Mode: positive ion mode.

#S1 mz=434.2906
55.0548:27 C4H7+;57.0704:13 C4H9+;67.0546:25 C5H7+;69.0702:54 C5H9+;71.0858:9 C5H11+;81.0701:54 C6H9+;83.0857:39 C6H11+;93.0699:12 C7H9+;95.0856:57 C7H11+;97.0648:8 C6H9O+;97.1013:27 C7H13+;105.0700:10 C8H9+;107.0857:13 C8H11+;109.1014:38 C8H13+;119.0858:13 C9H11+;121.1015:16 C9H13+;123.1170:19 C9H15+;133.1016:13 C10H13+;135.1171:11 C10H15+;136.0397:100 C7H6NO2+;137.0431:9;137.1330:10 C10H17+;147.1171:13 C11H15+;149.1329:11 C11H17+;152.0343:18 C7H6NO3+;154.0501:89 C7H8NO3+;180.0293:10 C8H6NO4+;222.0763:8 C11H12NO4+;236.0922:16 C12H14NO4+;245.2267:18 C18H29+;250.1076:14 C13H16NO4+;263.2372:18 C18H31O+;264.1233:12 C14H18NO4+;278.1393:11 C15H20NO4+;416.2797:55 C25H38NO4+;417.2831:14
Result: Ion formula C25H40NO5+; adduct and structure open. Class: Benzene and substituted derivatives. Elutes at 5.6 min.

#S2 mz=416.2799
55.0547:29 C4H7+;57.0704:14 C4H9+;67.0546:27 C5H7+;69.0702:61 C5H9+;71.0858:14 C5H11+;81.0701:50 C6H9+;83.0857:39 C6H11+;93.0699:12 C7H9+;95.0856:57 C7H11+;97.0649:9 C6H9O+;97.1013:27 C7H13+;107.0857:18 C8H11+;109.1014:37 C8H13+;111.0442:9 C6H7O2+;111.1170:9 C8H15+;119.0858:12 C9H11+;121.1015:10 C9H13+;123.1171:18 C9H15+;133.1015:15 C10H13+;135.1171:11 C10H15+;136.0397:100 C7H6NO2+;137.1328:13 C10H17+;147.1170:12 C11H15+;152.0345:22 C7H6NO3+;154.0501:72 C7H8NO3+;161.1326:11 C12H17+;180.0294:10 C8H6NO4+;201.1126:12 C10H17O4+;218.0814:9 C12H12NO3+;236.0922:11 C12H14NO4+;245.2268:13 C18H29+;250.1076:13 C13H16NO4+;263.2377:15 C18H31O+;264.1228:9 C14H18NO4+;278.1388:11 C15H20NO4+;416.2808:27 C25H38NO4+ precursor
Result: Ion formula C25H38NO4+; adduct and structure open. Class: Benzene and substituted derivatives. Elutes at 5.6 min.

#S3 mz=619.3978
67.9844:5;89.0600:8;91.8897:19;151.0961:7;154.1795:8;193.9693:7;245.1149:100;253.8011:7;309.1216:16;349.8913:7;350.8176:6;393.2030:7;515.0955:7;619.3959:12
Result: Not annotated. Elutes at 5.8 min.

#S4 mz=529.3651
81.0700:22 C6H9+;83.0857:6 C6H11+;93.0700:9 C7H9+;95.0856:21 C7H11+;107.0857:14 C8H11+;109.1014:14 C8H13+;121.1015:16 C9H13+;123.1172:6 C9H15+;133.1013:8 C10H13+;135.1172:29 C10H15+;136.0399:11 C7H6NO2+;147.1172:11 C11H15+;149.1328:26 C11H17+;154.0500:19 C7H8NO3+;159.1168:12 C12H15+;161.1324:9 C12H17+;163.1117:9 C11H15O+;163.1481:11 C12H19+;173.1330:8 C13H17+;177.1278:21 C12H17O+;177.1642:8 C13H21+;187.1487:8 C14H19+;189.1641:10 C14H21+;191.1436:8 C13H19O+;203.1800:8 C15H23+;213.1642:6 C16H21+;217.1953:8 C16H25+;227.1798:10 C17H23+;236.0921:21 C12H14NO4+;250.1077:7 C13H16NO4+;323.2736:49 C24H35+;324.2768:19;341.2842:53 C24H37O+;342.2873:15;494.3270:100 C31H44NO4+;495.3300:38
Result: Ion C31H49N2O5+, likely [M+NH4]+ of C31H45NO5; structure open. Class: Steroids and steroid derivatives. Elutes at 5.8 min.
Chance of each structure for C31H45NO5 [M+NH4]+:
- CC(CCC(=O)Nc1ccc(O)c(C(=O)O)c1)C1CCC2C3CCC4CC(O)CCC4(C)C3CCC12C (in silico), p=0.15
- CC(CCC(=O)Nc1ccc(O)c(C(=O)O)c1)C1CCC2C3C(O)CC4CCCCC4(C)C3CCC12C, p=0.06
- other, p=0.79

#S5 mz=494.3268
67.0547:19;81.0701:68 C6H9+;83.0857:33 C6H11+;93.0700:35 C7H9+;95.0856:68 C7H11+;105.0701:19;107.0857:52 C8H11+;109.1014:50 C8H13+;121.1015:66 C9H13+;133.1015:34 C10H13+;135.1172:98 C10H15+;136.0397:47 C7H6NO2+;145.1015:23 C11H13+;147.1172:39 C11H15+;149.1328:77 C11H17+;154.0501:59 C7H8NO3+;159.1172:35 C12H15+;161.1326:21 C12H17+;163.1483:34 C12H19+;165.0913:93;175.1486:29 C13H19+;177.1278:58 C12H17O+;177.1642:19 C13H21+;189.1642:28 C14H21+;191.1435:22 C13H19O+;201.1646:18;203.1799:19 C15H23+;213.1643:22;218.0815:26;227.1795:20;236.0917:59;323.2736:75 C24H35+;324.2783:24;341.2840:78 C24H37O+;342.2875:21;494.3270:100 C31H44NO4+ precursor
Result: Level 3: related to the [M+H]+ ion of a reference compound, CC(CCC(=O)O)C1CCC2C3CCC4CC(Nc5cc(C(=O)O)ccc5O)CCC4(C)C3CCC12C, with -H2O (-18.0106 Da). Ion formula C31H44NO4+. The link is tentative. Co-elutes with S4, which gives this ion as a fragment: possibly formed in the source. Elutes at 5.8 min.

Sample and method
Species: Homo sapiens
Acquired on: Q Exactive
Preparation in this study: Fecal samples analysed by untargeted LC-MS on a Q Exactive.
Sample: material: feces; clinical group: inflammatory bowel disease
Study: IBD Stool Samples Metabolomics
